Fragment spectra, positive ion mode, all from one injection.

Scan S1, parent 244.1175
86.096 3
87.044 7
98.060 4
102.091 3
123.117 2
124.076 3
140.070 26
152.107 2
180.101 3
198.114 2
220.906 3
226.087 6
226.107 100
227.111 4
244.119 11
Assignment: C11H18NO5+; most likely C11H17NO5 as [M+H]+. No structure assigned. It comes off at 2.1 min.
Annotated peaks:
  87.044 C4H7O2+
  98.060 C5H8NO+
  140.070 C7H10NO2+
  226.107 C11H16NO4+ (H2O lost)
  244.119 C11H18NO5+ precursor

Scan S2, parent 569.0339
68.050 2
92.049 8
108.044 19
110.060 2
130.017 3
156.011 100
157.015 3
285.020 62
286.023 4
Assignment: Ion formula C20H19Cl2N8O4S2+; adduct and structure open. Likely class: Benzene and substituted derivatives. It comes off at 2.9 min.
Annotated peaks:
  92.049 C6H6N+
  108.044 C6H6NO+

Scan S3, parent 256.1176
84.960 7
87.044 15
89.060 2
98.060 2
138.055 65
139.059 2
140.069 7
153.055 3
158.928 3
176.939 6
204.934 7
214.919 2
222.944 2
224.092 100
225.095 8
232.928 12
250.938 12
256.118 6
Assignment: C12H18NO5+; most likely C12H17NO5 as [M+H]+. No structure assigned. It comes off at 2.6 min.
Annotated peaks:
  87.044 C4H7O2+
  138.055 C7H8NO2+
  224.092 C11H14NO4+ (CH4O lost)
  256.118 C12H18NO5+ precursor

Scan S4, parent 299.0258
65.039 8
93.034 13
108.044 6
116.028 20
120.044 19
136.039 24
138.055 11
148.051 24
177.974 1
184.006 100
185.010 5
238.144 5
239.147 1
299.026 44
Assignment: Level 3: related to the [M+H]+ ion of sulfamethizole, Cc1nnc(NS(=O)(=O)c2ccc(N)cc2)s1, with +CO (+27.9949 Da). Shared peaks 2, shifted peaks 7. That gives C10H10N4O3S2 ([M+H]+). Treat the relationship as a lead only. It comes off at 2.8 min.
Annotated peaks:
  65.039 C5H5+
  93.034 C6H5O+
  108.044 C6H6NO+
  116.028 C3H6N3S+
  120.044 C7H6NO+
  136.039 C7H6NO2+
  138.055 C7H8NO2+
  148.051 C7H6N3O+
  177.974 C3H4N3O2S2+
  184.006 C7H6NO3S+
  299.026 C10H11N4O3S2+ precursor

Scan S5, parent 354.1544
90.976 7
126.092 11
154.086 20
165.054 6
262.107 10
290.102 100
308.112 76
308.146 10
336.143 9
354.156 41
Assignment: C17H24NO7+; most likely C17H23NO7 as [M+H]+. No structure assigned. It comes off at 2.1 min.
Annotated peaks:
  126.092 C7H12NO+
  154.086 C8H12NO2+
  165.054 C9H9O3+
  262.107 C14H16NO4+ (C3H8O3 lost)
  290.102 C15H16NO5+ (C2H8O2 lost)
  308.112 C15H18NO6+ (C2H6O lost)
  336.143 C17H22NO6+ (H2O lost)
  354.156 C17H24NO7+ precursor

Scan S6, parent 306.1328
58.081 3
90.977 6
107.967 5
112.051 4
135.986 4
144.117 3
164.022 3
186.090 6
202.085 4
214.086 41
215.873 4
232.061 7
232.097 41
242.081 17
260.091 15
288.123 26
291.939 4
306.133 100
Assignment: C16H20NO5+; most likely C16H19NO5 as [M+H]+. No structure assigned. It comes off at 2.8 min.
Annotated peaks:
  186.090 C12H12NO+
  202.085 C12H12NO2+
  214.086 C13H12NO2+ (C3H8O3 lost)
  232.061 C12H10NO4+ (C4H10O lost)
  232.097 C13H14NO3+ (C3H6O2 lost)
  242.081 C14H12NO3+ (C2H8O2 lost)
  260.091 C14H14NO4+ (C2H6O lost)
  288.123 C16H18NO4+ (H2O lost)
  306.133 C16H20NO5+ precursor

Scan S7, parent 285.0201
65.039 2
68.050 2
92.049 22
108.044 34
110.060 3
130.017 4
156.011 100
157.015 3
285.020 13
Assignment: C10H9ClN4O2S, seen as [M+H]+. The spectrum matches Sulfachloropyridazine, Nc1ccc(S(=O)(=O)Nc2ccc(Cl)nn2)cc1 (MSI level 2). No standard was run, so an isomer is possible. (Benzenoids > Benzene and substituted derivatives). It comes off at 2.8 min.
Annotated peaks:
  65.039 C5H5+
  68.050 C4H6N+
  92.049 C6H6N+ (piece *c1ccc(N)cc1)
  108.044 C6H6NO+
  110.060 C6H8NO+
  130.017 C4H5ClN3+ (piece *Nc1ccc(Cl)nn1)
  156.011 C6H6NO2S+ (piece *S(=O)(=O)c1ccc(N)cc1)
  285.020 C10H10ClN4O2S+ precursor

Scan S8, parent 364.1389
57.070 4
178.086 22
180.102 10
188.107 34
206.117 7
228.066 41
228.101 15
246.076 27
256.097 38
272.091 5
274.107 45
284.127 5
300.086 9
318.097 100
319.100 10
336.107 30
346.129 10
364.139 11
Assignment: C18H22NO7+; most likely C18H21NO7 as [M+H]+. No structure assigned. It comes off at 2.5 min.
Annotated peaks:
  57.070 C4H9+
  178.086 C10H12NO2+
  180.102 C10H14NO2+
  188.107 C12H14NO+
  206.117 C12H16NO2+
  228.066 C13H10NO3+
  228.101 C14H14NO2+
  246.076 C13H12NO4+
  256.097 C15H14NO3+
  272.091 C15H14NO4+ (C3H8O3 lost)
  274.107 C15H16NO4+ (C3H6O3 lost)
  284.127 C17H18NO3+ (CH4O4 lost)
  300.086 C16H14NO5+ (C2H8O2 lost)
  318.097 C16H16NO6+ (C2H6O lost)
  336.107 C16H18NO7+ (C2H4 lost)
  346.129 C18H20NO6+ (H2O lost)
  364.139 C18H22NO7+ precursor

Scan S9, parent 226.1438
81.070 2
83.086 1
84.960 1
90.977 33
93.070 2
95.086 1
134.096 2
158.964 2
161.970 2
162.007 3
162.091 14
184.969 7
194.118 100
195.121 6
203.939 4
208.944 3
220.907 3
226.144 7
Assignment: C12H20NO3+; most likely C12H19NO3 as [M+H]+. No structure assigned. It comes off at 2.3 min.
Annotated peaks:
  162.091 C10H12NO+ (C2H8O2 lost)
  194.118 C11H16NO2+ (CH4O lost)
  226.144 C12H20NO3+ precursor

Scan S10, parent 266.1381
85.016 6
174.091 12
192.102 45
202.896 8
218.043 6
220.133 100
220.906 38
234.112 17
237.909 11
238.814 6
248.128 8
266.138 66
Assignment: Ion formula C14H20NO4+; adduct and structure open. It comes off at 2.1 min.
Annotated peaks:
  174.091 C11H12NO+ (C3H8O3 lost)
  192.102 C11H14NO2+ (C3H6O2 lost)
  220.133 C13H18NO2+ (CH2O2 lost)
  234.112 C13H16NO3+ (CH4O lost)
  248.128 C14H18NO3+ (H2O lost)
  266.138 C14H20NO4+ precursor

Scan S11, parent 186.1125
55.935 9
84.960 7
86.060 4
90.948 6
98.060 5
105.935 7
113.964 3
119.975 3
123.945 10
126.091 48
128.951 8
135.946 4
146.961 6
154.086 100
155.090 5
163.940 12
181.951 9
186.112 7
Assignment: C9H16NO3+; most likely C9H15NO3 as [M+H]+. No structure assigned. It comes off at 2.2 min.
Structure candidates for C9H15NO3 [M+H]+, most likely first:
  methyl 4-(2-oxopyrrolidin-1-yl)butanoate, COC(=O)CCCN1CCCC1=O 0.24
  other 0.76
Annotated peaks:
  98.060 C5H8NO+ (C4H8O2 lost)
  126.091 C7H12NO+ (C2H4O2 lost)
  154.086 C8H12NO2+ (CH4O lost)
  186.112 C9H16NO3+ precursor

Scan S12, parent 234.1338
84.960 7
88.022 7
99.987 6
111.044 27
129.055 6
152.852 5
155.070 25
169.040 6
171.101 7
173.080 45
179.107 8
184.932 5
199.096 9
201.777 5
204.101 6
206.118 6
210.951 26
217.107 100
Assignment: Ion formula C10H20NO5+; adduct and structure open. It comes off at 2.0 min.
Annotated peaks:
  111.044 C6H7O2+
  129.055 C6H9O3+
  155.070 C8H11O3+ (C2H9NO2 lost)
  171.101 C9H15O3+ (CH5NO2 lost)
  173.080 C8H13O4+ (C2H7NO lost)
  199.096 C10H15O4+ (H2O + NH3 lost)
  217.107 C10H17O5+ (NH3 lost)

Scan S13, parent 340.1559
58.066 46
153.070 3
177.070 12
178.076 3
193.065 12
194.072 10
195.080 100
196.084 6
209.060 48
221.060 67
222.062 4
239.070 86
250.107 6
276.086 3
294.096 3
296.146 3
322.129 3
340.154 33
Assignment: Ion formula C20H22NO4+; adduct and structure open. It comes off at 2.7 min.
Annotated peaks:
  58.066 C3H8N+
  177.070 C14H9+
  193.065 C14H9O+
  195.080 C14H11O+
  209.060 C14H9O2+
  221.060 C15H9O2+
  239.070 C15H11O3+
  250.107 C13H16NO4+ (C7H6 lost)
  340.154 C20H22NO4+ precursor

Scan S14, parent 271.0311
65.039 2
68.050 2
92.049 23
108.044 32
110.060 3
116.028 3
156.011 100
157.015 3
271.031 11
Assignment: Putatively sulfamethizole (C9H10N4O2S2, [M+H]+): Cc1nnc(NS(=O)(=O)c2ccc(N)cc2)s1. Belongs to Benzenoids > Benzene and substituted derivatives. It comes off at 2.5 min.
Annotated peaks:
  65.039 C5H5+
  68.050 C4H6N+
  92.049 C6H6N+ (piece *c1ccc(N)cc1)
  108.044 C6H6NO+
  110.060 C6H8NO+
  116.028 C3H6N3S+
  156.011 C6H6NO2S+ (piece *S(=O)(=O)c1ccc(N)cc1)
  271.031 C9H11N4O2S2+ precursor

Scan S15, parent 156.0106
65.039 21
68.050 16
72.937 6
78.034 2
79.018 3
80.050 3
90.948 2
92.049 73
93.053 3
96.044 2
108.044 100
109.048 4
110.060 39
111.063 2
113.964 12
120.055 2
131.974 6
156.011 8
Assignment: Sulfanilic acid, Nc1ccc(S(=O)(=O)O)cc1; C6H7NO3S, [M+H-H2O]+. No standard was run. Likely class: Benzene and substituted derivatives. It comes off at 2.5 min.
Structure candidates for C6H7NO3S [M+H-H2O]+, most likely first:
  Sulfanilic acid, Nc1ccc(S(=O)(=O)O)cc1 0.98
  other 0.02
Annotated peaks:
  65.039 C5H5+ (CHNO2S lost)
  68.050 C4H6N+ (C2O2S lost)
  92.049 C6H6N+ (piece *c1ccc(N)cc1)
  108.044 C6H6NO+ (OS lost)
  113.964 C3NO2S+ (C3H6 lost)
  156.011 C6H6NO2S+ precursor

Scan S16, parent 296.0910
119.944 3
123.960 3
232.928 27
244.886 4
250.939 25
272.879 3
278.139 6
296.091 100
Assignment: No annotation. It comes off at 2.3 min.

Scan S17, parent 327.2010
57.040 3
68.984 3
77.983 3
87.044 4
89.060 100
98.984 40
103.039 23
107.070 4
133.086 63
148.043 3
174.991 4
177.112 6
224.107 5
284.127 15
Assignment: heptaethylene glycol, OCCOCCOCCOCCOCCOCCOCCO; C14H30O8, [M+H]+. No standard was run. Likely class: Organooxygen compounds. It comes off at 2.3 min.
Structure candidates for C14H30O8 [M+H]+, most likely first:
  heptaethylene glycol, OCCOCCOCCOCCOCCOCCOCCO 0.93
  other 0.07
Annotated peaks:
  89.060 C4H9O2+ (piece *CCOCCO)
  103.039 C4H7O3+
  133.086 C6H13O3+ (piece *CCOCCOCCO)
  177.112 C8H17O4+ (piece *CCOCCOCCOCCO)

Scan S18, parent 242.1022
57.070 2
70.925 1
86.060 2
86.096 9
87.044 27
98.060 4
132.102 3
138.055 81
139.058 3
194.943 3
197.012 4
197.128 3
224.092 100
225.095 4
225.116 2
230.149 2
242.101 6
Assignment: C11H16NO5+; most likely C11H15NO5 as [M+H]+. No structure assigned. It comes off at 2.3 min.
Annotated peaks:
  86.096 C5H12N+
  87.044 C4H7O2+
  138.055 C7H8NO2+
  224.092 C11H14NO4+ (H2O lost)
  242.101 C11H16NO5+ precursor

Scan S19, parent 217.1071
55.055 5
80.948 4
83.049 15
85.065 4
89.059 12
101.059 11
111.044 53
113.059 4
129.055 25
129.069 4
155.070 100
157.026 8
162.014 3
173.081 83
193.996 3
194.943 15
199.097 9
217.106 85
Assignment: Ion formula C10H17O5+; adduct and structure open. It comes off at 2.9 min.
Annotated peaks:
  55.055 C4H7+
  83.049 C5H7O+
  89.059 C4H9O2+
  101.059 C5H9O2+
  111.044 C6H7O2+
  129.055 C6H9O3+ (C4H8O2 lost)
  155.070 C8H11O3+ (C2H6O2 lost)
  173.081 C8H13O4+ (C2H4O lost)
  199.097 C10H15O4+ (H2O lost)
  217.106 C10H17O5+ precursor

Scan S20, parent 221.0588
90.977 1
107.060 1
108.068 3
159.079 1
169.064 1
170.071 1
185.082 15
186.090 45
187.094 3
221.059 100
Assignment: C10H10ClN4+; most likely C10H9ClN4 as [M+H]+. No structure assigned. It comes off at 2.8 min.
Structure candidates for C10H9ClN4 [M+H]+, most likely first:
  4-N-(6-chloropyridazin-3-yl)benzene-1,4-diamine, Nc1ccc(Nc2ccc(Cl)nn2)cc1 0.15
  4-N-(5-chloropyrimidin-2-yl)benzene-1,4-diamine, Nc1ccc(Nc2ncc(Cl)cn2)cc1 0.04
  Nc1ccc(Nc2nccc(Cl)n2)cc1 (in silico) 0.03
  other 0.78
Annotated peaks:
  185.082 C10H9N4+ (HCl lost)
  186.090 C10H10N4+•
  221.059 C10H10ClN4+ precursor

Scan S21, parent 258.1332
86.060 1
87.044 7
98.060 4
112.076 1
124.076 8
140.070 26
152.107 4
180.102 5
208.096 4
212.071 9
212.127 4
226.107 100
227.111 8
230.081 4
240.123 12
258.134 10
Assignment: C12H20NO5+; most likely C12H19NO5 as [M+H]+. No structure assigned. It comes off at 2.8 min.
Annotated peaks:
  87.044 C4H7O2+
  98.060 C5H8NO+
  124.076 C7H10NO+
  140.070 C7H10NO2+
  152.107 C9H14NO+
  180.102 C10H14NO2+ (C2H6O3 lost)
  226.107 C11H16NO4+ (CH4O lost)
  240.123 C12H18NO4+ (H2O lost)
  258.134 C12H20NO5+ precursor

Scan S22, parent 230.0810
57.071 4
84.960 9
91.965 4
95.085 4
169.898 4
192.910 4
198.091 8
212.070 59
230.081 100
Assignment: C13H12NO3+; most likely C13H11NO3 as [M+H]+. No structure assigned. It comes off at 2.2 min.
Annotated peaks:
  212.070 C13H10NO2+ (H2O lost)
  230.081 C13H12NO3+ precursor

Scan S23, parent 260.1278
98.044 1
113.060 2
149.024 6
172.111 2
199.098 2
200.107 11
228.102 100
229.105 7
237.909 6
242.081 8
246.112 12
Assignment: C15H18NO3+; most likely C15H17NO3 as [M+H]+. No structure assigned. It comes off at 2.5 min.
Annotated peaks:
  149.024 C8H5O3+
  200.107 C13H14NO+ (C2H4O2 lost)
  228.102 C14H14NO2+ (CH4O lost)
  246.112 C14H16NO3+ (CH2 lost)

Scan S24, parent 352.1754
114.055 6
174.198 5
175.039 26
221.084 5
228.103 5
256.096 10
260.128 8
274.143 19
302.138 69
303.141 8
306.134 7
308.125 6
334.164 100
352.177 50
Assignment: C18H26NO6+; most likely C18H25NO6 as [M+H]+. No structure assigned. It comes off at 2.7 min.
Annotated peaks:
  114.055 C5H8NO2+
  175.039 C10H7O3+
  256.096 C15H14NO3+ (C3H12O3 lost)
  260.128 C15H18NO3+ (C3H8O3 lost)
  274.143 C16H20NO3+ (C2H6O3 lost)
  302.138 C17H20NO4+ (CH6O2 lost)
  306.134 C16H20NO5+ (C2H6O lost)
  334.164 C18H24NO5+ (H2O lost)
  352.177 C18H26NO6+ precursor

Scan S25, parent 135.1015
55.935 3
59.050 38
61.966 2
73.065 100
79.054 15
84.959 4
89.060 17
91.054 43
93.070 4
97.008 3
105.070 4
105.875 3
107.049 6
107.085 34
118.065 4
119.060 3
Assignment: C6H15O3+; most likely C6H14O3 as [M+H]+. No structure assigned. Likely class: Organooxygen compounds. It comes off at 2.6 min.
Structure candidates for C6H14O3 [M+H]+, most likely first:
  2-(2-Ethoxyethoxy)ethanol, CCOCCOCCO 0.39
  other 0.61
Annotated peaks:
  59.050 C3H7O+ (C3H8O2 lost)
  73.065 C4H9O+ (C2H6O2 lost)
  89.060 C4H9O2+ (C2H6O lost)

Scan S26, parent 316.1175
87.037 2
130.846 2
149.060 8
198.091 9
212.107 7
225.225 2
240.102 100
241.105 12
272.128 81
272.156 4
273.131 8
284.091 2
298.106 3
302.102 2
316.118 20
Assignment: Best ion formula, uncertain: C17H18NO5+. It comes off at 2.4 min.
Annotated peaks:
  149.060 C9H9O2+
  198.091 C13H12NO+
  212.107 C14H14NO+
  240.102 C15H14NO2+ (C2H4O3 lost)
  272.128 C16H18NO3+ (CO2 lost)
  316.118 C17H18NO5+ precursor

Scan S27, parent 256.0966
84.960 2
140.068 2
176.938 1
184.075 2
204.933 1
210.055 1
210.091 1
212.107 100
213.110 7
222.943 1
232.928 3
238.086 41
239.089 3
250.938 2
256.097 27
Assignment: C15H14NO3+; most likely C15H13NO3 as [M+H]+. No structure assigned. It comes off at 2.2 min.
Annotated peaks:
  212.107 C14H14NO+ (CO2 lost)
  238.086 C15H12NO2+ (H2O lost)
  256.097 C15H14NO3+ precursor

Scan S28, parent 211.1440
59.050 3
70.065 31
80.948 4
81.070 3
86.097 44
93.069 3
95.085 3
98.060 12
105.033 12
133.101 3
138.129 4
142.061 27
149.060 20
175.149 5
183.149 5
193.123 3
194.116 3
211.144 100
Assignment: C11H19N2O2+; most likely C11H18N2O2 as [M+H]+. No structure assigned. Likely class: Carboxylic acids and derivatives. It comes off at 2.7 min.
Structure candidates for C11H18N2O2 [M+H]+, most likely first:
  Cyclo(proline-leucine), CC(C)CC1NC(=O)C2CCCN2C1=O 0.44
  CC(C)CC1C(=O)NC2CCCN2C1=O 0.09
  other 0.47
Annotated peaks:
  59.050 C3H7O+
  70.065 C4H8N+
  81.070 C6H9+
  86.097 C5H12N+
  93.069 C7H9+
  95.085 C7H11+
  98.060 C5H8NO+
  105.033 C7H5O+
  133.101 C10H13+ (CH6N2O2 lost)
  138.129 C9H16N+ (C2H3NO2 lost)
  183.149 C10H19N2O+ (CO lost)
  194.116 C11H16NO2+ (NH3 lost)
  211.144 C11H19N2O2+ precursor

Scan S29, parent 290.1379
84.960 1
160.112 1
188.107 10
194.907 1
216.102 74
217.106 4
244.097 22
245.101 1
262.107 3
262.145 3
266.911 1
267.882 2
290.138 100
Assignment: C16H20NO4+; most likely C16H19NO4 as [M+H]+. No structure assigned. It comes off at 2.7 min.
Annotated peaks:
  188.107 C12H14NO+
  216.102 C13H14NO2+ (C3H6O2 lost)
  244.097 C14H14NO3+ (C2H6O lost)
  262.107 C14H16NO4+ (C2H4 lost)
  262.145 C15H20NO3+ (CO lost)
  290.138 C16H20NO4+ precursor

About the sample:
MS platform: Q Exactive
Method: C18 RP UHPLC positive, Q Exactive
Material: standard mix
Run type: standard
Data set: Neurogerm Core buffer-stored samples.
Accession: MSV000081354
